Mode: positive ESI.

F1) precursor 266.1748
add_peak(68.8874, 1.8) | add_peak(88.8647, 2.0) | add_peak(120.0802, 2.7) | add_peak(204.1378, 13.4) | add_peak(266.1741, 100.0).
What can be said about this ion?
Likely formula C15H23NO3 ([M+H]+, ion C15H24NO3+). (p = 0.90). It comes off at 140 s.
Peak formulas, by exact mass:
120.0802 C8H10N+
204.1378 C13H18NO+ (loss of C2H6O2)
266.1741 precursor

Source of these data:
Species: Rattus
Acquired on: Q Exactive
Preparation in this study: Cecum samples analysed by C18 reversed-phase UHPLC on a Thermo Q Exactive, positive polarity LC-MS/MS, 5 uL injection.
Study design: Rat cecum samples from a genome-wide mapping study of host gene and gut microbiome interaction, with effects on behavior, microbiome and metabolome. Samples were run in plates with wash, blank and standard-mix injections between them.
Material: cecum
Method: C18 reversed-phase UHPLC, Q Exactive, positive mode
Project: SEED - Rat Cecum
